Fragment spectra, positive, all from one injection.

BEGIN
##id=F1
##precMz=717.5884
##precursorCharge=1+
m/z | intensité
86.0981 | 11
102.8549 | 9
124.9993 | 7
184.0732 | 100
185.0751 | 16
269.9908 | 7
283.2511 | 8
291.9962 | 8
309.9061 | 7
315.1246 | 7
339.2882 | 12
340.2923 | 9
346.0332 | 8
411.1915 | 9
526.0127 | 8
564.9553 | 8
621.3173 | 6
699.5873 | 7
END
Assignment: Level 3: SM 35:1;O2 | C40H81N2O6P | [M+H]+. RT 493 s.
Peaks: 339.2882 C21H39O3+

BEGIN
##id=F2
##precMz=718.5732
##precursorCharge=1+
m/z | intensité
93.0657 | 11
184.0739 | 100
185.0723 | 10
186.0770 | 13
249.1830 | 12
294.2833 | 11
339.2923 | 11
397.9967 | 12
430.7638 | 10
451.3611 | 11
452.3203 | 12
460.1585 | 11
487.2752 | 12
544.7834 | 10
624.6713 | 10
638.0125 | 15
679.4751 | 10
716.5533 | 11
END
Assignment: Lipid: PC O-32:1 (C40H80NO7P, [M+H]+). Sum composition; the individual chains are not resolved. RT 457 s.
Peaks: 339.2923 C24H37N+•

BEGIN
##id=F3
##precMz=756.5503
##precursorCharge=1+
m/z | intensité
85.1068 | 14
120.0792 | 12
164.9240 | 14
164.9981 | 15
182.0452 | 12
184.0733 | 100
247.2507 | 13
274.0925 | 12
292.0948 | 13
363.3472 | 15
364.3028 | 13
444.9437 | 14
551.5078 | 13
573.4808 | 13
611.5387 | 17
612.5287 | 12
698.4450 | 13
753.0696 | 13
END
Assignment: PC 34:3, C42H78NO8P, [M+H]+; phosphatidylcholine by its class-specific fragments. Only the total of carbons and double bonds is known. RT 445 s.
Peaks: 182.0452 C8H8NO4+; 551.5078 C38H65NO+•; 611.5387 C41H71O3+

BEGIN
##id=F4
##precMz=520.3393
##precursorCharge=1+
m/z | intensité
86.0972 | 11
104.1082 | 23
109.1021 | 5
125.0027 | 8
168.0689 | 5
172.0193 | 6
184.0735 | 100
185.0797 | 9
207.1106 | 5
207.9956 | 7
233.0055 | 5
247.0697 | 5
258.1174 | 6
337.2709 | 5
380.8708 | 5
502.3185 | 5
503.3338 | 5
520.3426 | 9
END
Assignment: lysophosphatidylcholine; LPC 18:2; C26H50NO7P; [M+H]+. RT 392 s.
Peaks: 86.0972 C5H12N+; 109.1021 C8H13+; 520.3426 C26H51NO7P+ (precursor)

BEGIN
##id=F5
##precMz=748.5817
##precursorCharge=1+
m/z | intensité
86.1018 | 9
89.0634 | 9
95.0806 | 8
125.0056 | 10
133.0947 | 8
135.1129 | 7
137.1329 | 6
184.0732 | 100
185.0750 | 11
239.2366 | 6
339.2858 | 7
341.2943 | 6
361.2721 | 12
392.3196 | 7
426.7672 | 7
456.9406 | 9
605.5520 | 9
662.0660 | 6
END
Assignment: Level 3: PC 33:0 | C41H82NO8P | [M+H]+. Sum composition; the individual chains are not resolved. RT 463 s.
Peaks: 137.1329 C10H17+; 239.2366 C16H31O+; 361.2721 C23H37O3+; 605.5520 C39H73O4+

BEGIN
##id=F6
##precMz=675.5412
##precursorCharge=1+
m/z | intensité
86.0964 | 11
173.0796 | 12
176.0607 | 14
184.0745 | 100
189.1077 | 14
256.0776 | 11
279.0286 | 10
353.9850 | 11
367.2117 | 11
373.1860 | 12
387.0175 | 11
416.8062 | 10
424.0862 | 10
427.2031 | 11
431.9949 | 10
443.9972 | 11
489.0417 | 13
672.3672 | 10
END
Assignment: [M+H]+ of SM 32:1;O2, C37H75N2O6P (rule-based lipid annotation). RT 470 s.
Peaks: 86.0964 C5H12N+

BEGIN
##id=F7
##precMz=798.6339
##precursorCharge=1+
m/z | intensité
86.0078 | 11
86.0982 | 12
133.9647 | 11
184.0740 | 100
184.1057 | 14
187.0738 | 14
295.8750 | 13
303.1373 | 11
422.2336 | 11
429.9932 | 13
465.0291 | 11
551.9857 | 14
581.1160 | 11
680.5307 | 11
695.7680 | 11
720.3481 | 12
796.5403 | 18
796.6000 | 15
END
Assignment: ether phosphatidylcholine; PC O-38:3; C46H88NO7P; [M+H]+. Sum composition; the individual chains are not resolved. RT 475 s.
Peaks: 133.9647 C2HNO4P+; 187.0738 C5H16O5P+; 680.5307 C44H73O3P+•

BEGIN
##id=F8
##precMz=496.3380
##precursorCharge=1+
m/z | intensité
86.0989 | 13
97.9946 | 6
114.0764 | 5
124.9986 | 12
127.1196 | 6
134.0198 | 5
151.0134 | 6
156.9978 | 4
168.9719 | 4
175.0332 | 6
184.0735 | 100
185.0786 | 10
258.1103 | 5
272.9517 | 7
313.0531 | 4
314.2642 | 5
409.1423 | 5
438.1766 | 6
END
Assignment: The ion is C24H51NO7P+. Likely class: Glycerophospholipids. RT 400 s.
Peaks: 258.1103 C8H21NO6P+

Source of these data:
Organism or sample type: Homo sapiens
MS platform: maXis
Material: sputum
Method: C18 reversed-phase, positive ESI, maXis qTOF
Title: Cross Sectional CF Sputum Samples
Tags: cystic fibrosis, sputum
